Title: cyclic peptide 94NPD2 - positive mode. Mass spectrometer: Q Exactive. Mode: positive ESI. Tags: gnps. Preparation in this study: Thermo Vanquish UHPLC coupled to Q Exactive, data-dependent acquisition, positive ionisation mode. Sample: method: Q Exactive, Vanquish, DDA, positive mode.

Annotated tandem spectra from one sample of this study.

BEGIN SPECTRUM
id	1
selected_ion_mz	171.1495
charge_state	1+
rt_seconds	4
55.0548 <9>[C4H7+] 57.0704 <4>[C4H9+] 69.0703 <8>[C5H9+] 72.0447 <50>[C3H6NO+ (C6H13N lost)] 83.0857 <19>[C6H11+ (C3H8N2O lost)]
89.0711 <78>[C3H9N2O+ (C6H10 lost)] 90.0745 <3> 171.1494 <100>[C9H19N2O+ (precursor)]
END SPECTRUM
Likely formula C9H18N2O ([M+H]+, ion C9H19N2O+). Confidence 0.91.
Chance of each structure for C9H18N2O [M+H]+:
3-Cyclohexyl-1,1-dimethylurea, CN(C)C(=O)NC1CCCCC1 (0.49)
other (0.51)

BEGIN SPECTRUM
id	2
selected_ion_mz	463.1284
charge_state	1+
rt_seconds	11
57.0704 <6>[C4H9+] 73.0472 <7> 74.0968 <100>[C4H12N+] 91.0574 <24>[C4H11S+] 167.0556 <15>
223.0639 <40> 224.0640 <8> 225.0428 <32> 226.0435 <6> 285.0094 <6>
299.0613 <54> 300.0620 <14> 355.0706 <10> 359.0298 <11>[C17H9F2N2O3S+]
END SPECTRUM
Composition C23H22F3N2O3S+; not identified further. Confidence 0.99.

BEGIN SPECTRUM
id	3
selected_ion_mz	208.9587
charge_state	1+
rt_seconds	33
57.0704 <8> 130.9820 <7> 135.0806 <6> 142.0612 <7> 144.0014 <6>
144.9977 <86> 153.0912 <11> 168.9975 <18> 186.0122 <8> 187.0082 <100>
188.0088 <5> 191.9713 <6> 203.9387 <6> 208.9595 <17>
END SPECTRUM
Not annotated.

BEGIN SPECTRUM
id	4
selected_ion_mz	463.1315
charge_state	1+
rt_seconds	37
73.0472 <16> 74.0968 <95>[C4H12N+] 91.0576 <54>[C4H11S+] 167.0555 <40> 223.0642 <87>
224.0648 <17> 225.0433 <84> 226.0429 <9> 283.0294 <9> 299.0617 <100>[C16H9F2N2O2+]
300.0619 <35> 355.0707 <17> 359.0287 <20>[C17H9F2N2O3S+] 429.0885 <15>[C22H16F3N2O2S+ (CH6O lost)]
END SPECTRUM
Composition C23H22F3N2O3S+; not identified further. Confidence 0.99.

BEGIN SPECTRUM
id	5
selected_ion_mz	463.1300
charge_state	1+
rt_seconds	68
73.0472 <11> 74.0968 <100>[C4H12N+] 91.0575 <76>[C4H11S+] 92.0571 <8> 167.0553 <41>
223.0640 <93> 224.0647 <10> 225.0437 <67> 226.0444 <13> 285.0084 <8>
299.0617 <88>[C16H9F2N2O2+] 300.0625 <29> 355.0712 <13> 359.0295 <31>[C17H9F2N2O3S+]
END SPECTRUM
Composition C23H22F3N2O3S+; not identified further. Confidence 0.99.

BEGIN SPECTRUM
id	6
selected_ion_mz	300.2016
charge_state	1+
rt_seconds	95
74.0967 <63> 84.9599 <6> 89.0598 <100>[C4H9O2+] 100.1121 <25> 133.0862 <52>[C6H13O3+]
177.1121 <16> 192.9455 <21> 194.9897 <12> 209.1654 <13> 210.9561 <16>
227.1760 <59> 228.1786 <12> 279.0837 <14> 283.1732 <35>
END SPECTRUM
Composition C12H30NO7+; not identified further. Class: Organooxygen compounds. Confidence 1.00.

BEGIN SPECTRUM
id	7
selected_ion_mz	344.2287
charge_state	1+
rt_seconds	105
74.0968 <8> 89.0599 <100>[C4H9O2+ (*CCOCCO)] 90.0634 <6> 102.0916 <8> 133.0861 <72>[C6H13O3+ (*CCOCCOCCO)]
134.0895 <5> 177.1124 <16>[C8H17O4+ (*CCOCCOCCOCCO)] 194.9409 <27> 212.9514 <18> 217.9571 <19>
252.9318 <7> 264.9678 <9> 327.2013 <34>[C14H31O8+ (NH3 lost)] 328.2039 <7>
END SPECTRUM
Best structure, with high confidence: heptaethylene glycol, OCCOCCOCCOCCOCCOCCOCCO (C14H30O8, [M+NH4]+). Class: Organooxygen compounds. Confidence 0.92.
Chance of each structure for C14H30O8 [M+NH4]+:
heptaethylene glycol, OCCOCCOCCOCCOCCOCCOCCO (0.92)
other (0.08)

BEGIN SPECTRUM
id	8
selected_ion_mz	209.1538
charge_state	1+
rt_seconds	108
57.0704 <6>[C4H9+] 59.0496 <23>[C3H7O+] 84.9598 <9> 87.0442 <8>[C4H7O2+] 89.0599 <30>
105.0337 <10>[C7H5O+] 107.0854 <7>[C8H11+] 133.0860 <8> 142.0611 <15> 149.0599 <12>
153.0906 <6>[C9H13O2+ (C4H8 lost)] 186.9648 <7> 193.1221 <5>[C12H17O2+ (CH4 lost)] 209.1536 <100>[C13H21O2+ (precursor)]
END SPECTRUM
Composition C13H21O2+; not identified further. Confidence 0.99.
Chance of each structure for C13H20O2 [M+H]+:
CC(=O)C=CC12OC1(C)CCCC2(C)C (0.30)
Carvyl propionate, C=C(C)C1CC=C(C)C(OC(=O)CC)C1 (0.06)
other (0.64)

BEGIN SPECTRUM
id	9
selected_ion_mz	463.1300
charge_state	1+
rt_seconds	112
73.0471 <9> 74.0967 <30>[C4H12N+] 91.0573 <46>[C4H11S+] 167.0552 <27> 223.0645 <82>
225.0434 <62> 227.0226 <9> 251.8992 <9> 281.0516 <9>[C16H7F2N2O+] 299.0608 <100>[C16H13NO3S+•]
300.0616 <26> 355.0718 <10> 359.0299 <26>[C17H9F2N2O3S+] 419.1782 <8>
END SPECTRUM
Composition C23H22F3N2O3S+; not identified further. Confidence 0.99.

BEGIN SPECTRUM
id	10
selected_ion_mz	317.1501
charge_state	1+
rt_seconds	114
57.0340 <28>[C3H5O+] 74.0969 <25>[C4H12N+] 75.0444 <22>[C3H7O2+] 93.0548 <33>[C3H9O3+] 106.0652 <79>[C7H8N+]
107.0686 <7> 132.0445 <32>[C8H6NO+] 166.9462 <7> 185.0291 <15> 208.9570 <45>
225.1026 <100>[C14H13N2O+ (C3H8O3 lost)] 226.1054 <14> 226.9673 <23> 279.0349 <13>
END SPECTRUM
Likely formula C17H20N2O4 ([M+H]+, ion C17H21N2O4+). Class: Benzene and substituted derivatives. Confidence 0.95.

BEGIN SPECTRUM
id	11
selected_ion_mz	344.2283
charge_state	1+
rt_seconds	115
89.0599 <100>[C4H9O2+ (*CCOCCO)] 90.0632 <5> 102.0916 <8> 133.0860 <68>[C6H13O3+ (*CCOCCOCCO)] 134.0894 <5>
177.1123 <14>[C8H17O4+ (*CCOCCOCCOCCO)] 194.9406 <19> 212.9514 <16> 217.9571 <16> 264.9673 <4>
327.2010 <30>[C14H31O8+ (NH3 lost)]
END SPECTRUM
Best structure, with high confidence: heptaethylene glycol, OCCOCCOCCOCCOCCOCCOCCO (C14H30O8, [M+NH4]+). Class: Organooxygen compounds. Confidence 0.93.
Chance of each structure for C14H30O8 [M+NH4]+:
heptaethylene glycol, OCCOCCOCCOCCOCCOCCOCCO (0.93)
other (0.07)

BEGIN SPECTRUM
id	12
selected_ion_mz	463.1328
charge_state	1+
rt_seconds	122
70.0655 <25>[C4H8N+] 74.0968 <41>[C4H12N+] 86.0965 <13>[C5H12N+] 87.0440 <29>[C4H7O2+] 91.0574 <45>[C4H11S+]
129.1025 <14>[C6H13N2O+] 167.0561 <26> 223.0641 <100> 224.0643 <11> 225.0433 <67>
269.9098 <14> 299.0610 <94>[C16H13NO3S+•] 300.0620 <29> 359.0285 <13>[C17H9F2N2O3S+]
END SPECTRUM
Composition C23H22F3N2O3S+; not identified further. Confidence 0.99.

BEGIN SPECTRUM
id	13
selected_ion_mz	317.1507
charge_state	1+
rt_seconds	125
57.0341 <21>[C3H5O+] 74.0968 <8>[C4H12N+] 75.0444 <18>[C3H7O2+] 93.0548 <29>[C3H9O3+] 99.0442 <7>[C5H7O2+]
106.0653 <100>[C7H8N+] 107.0683 <10> 132.0444 <26>[C8H6NO+] 150.0550 <9>[C8H8NO2+] 185.0299 <10>
208.9568 <22> 225.1024 <68>[C14H13N2O+ (C3H8O3 lost)] 226.1058 <16> 226.9663 <13>
END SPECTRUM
Likely formula C17H20N2O4 ([M+H]+, ion C17H21N2O4+). Class: Benzene and substituted derivatives. Confidence 0.95.

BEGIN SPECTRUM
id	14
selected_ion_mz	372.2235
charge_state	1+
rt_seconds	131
73.0288 <66>[C3H5O2+] 87.0443 <6>[C4H7O2+] 89.0599 <100>[C4H9O2+] 90.0630 <5> 91.0578 <8>
95.0162 <7> 95.0492 <4>[C6H7O+] 133.0860 <65>[C6H13O3+] 134.0897 <5> 177.1124 <15>[C8H17O4+]
210.1492 <6>[C12H20NO2+] 327.2013 <28>[C14H31O8+ (CH3NO lost)] 328.2051 <5> 355.1931 <6>
END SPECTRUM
Likely formula C15H30O9 ([M+NH4]+, ion C15H34NO9+). Class: Carboxylic acids and derivatives. Confidence 0.96.
Chance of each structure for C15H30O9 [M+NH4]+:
O=COCCOCCOCCOCCOCCOCCOCCO (in silico) (0.22)
O=C(O)CCOCCOCCOCCOCCOCCOCCO (0.05)
other (0.73)

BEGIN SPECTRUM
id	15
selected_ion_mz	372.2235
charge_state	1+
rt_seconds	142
73.0288 <73>[C3H5O2+] 89.0598 <100>[C4H9O2+] 91.0581 <12> 95.0160 <16> 95.0492 <13>[C6H7O+]
123.0805 <7>[C8H11O+] 133.0860 <65>[C6H13O3+] 177.1126 <19>[C8H17O4+] 210.1494 <7>[C12H20NO2+] 327.2014 <31>[C14H31O8+ (CH3NO lost)]
328.2053 <7> 335.2041 <12> 336.2064 <8> 355.1907 <8>
END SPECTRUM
Likely formula C15H30O9 ([M+NH4]+, ion C15H34NO9+). Class: Carboxylic acids and derivatives. Confidence 0.93.
Chance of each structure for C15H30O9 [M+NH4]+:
O=COCCOCCOCCOCCOCCOCCOCCO (in silico) (0.22)
O=C(O)CCOCCOCCOCCOCCOCCOCCO (0.05)
other (0.73)

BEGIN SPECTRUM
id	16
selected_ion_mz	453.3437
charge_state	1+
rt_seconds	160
100.1122 <45>[C6H14N+] 128.0706 <4>[C6H10NO2+] 139.0866 <5>[C7H11N2O+] 182.1540 <11>[C11H20NO+] 209.1650 <38>[C12H21N2O+]
210.1493 <34>[C12H20NO2+] 210.1684 <6> 211.1526 <5> 226.1917 <13>[C12H24N3O+] 326.2799 <6>[C18H36N3O2+]
336.2277 <9>[C18H30N3O3+] 435.3333 <31>[C24H43N4O3+ (H2O lost)] 436.3364 <11> 453.3439 <100>[C24H45N4O4+ (precursor)]
END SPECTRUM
Composition C24H45N4O4+; not identified further. Class: Lactams. Confidence 1.00.

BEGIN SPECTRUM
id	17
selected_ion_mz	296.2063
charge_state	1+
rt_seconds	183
57.0340 <6>[C3H5O+] 59.0497 <88>[C3H7O+] 87.0442 <100>[C4H7O2+] 88.0475 <6> 117.0911 <21>[C6H13O2+]
251.1856 <6>[C12H27O5+ (CH3NO lost)] 279.1804 <6>[C13H27O6+ (NH3 lost)]
END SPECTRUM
Likely formula C13H26O6 ([M+NH4]+, ion C13H30NO6+). Confidence 0.97.
Chance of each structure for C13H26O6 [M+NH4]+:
CC(O)COC(C)COC(C)COC(C)COC=O (in silico) (0.09)
O=COCCCOCCCOCCCOCCCO (in silico) (0.03)
CC(COC(C)COC(C)COC(C)CO)OC=O (in silico) (0.03)
other (0.85)

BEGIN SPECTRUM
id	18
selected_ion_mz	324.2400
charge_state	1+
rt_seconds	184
57.0340 <10>[C3H5O+] 59.0497 <100>[C3H7O+] 95.0160 <7> 97.0649 <9>[C6H9O+] 115.0755 <44>[C6H11O2+]
117.0911 <34>[C6H13O2+] 175.1330 <10>[C9H19O3+] 309.2267 <13>
END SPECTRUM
Likely formula C15H30O6 ([M+NH4]+, ion C15H34NO6+). Confidence 0.95.

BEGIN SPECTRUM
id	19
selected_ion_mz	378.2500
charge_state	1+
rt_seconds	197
67.0546 <63>[C5H7+] 69.0703 <40>[C5H9+] 71.0495 <62>[C4H7O+] 81.0702 <97>[C6H9+] 85.0650 <88>[C5H9O+]
93.0700 <50>[C7H9+] 95.0161 <98> 95.0493 <66>[C6H7O+] 95.0856 <96>[C7H11+] 97.0650 <92>[C6H9O+]
99.0442 <100>[C5H7O2+] 109.0649 <45>[C7H9O+] 113.0599 <59>[C6H9O2+] 123.0806 <54>[C8H11O+]
END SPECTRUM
Composition C18H36NO7+; not identified further. Confidence 0.99.

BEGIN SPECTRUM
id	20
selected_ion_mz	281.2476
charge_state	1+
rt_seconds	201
57.0705 <45>[C4H9+] 67.0546 <36>[C5H7+] 69.0702 <31>[C5H9+] 81.0702 <72>[C6H9+] 85.0649 <34>[C5H9O+]
95.0160 <46> 95.0856 <100>[C7H11+] 99.0441 <51>[C5H7O2+] 107.0857 <39>[C8H11+] 109.1012 <66>[C8H13+]
113.0600 <30>[C6H9O2+] 121.1012 <42>[C9H13+] 123.0805 <54>[C8H11O+] 133.1013 <32>[C10H13+]
END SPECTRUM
Composition C18H33O2+; not identified further. Confidence 1.00.
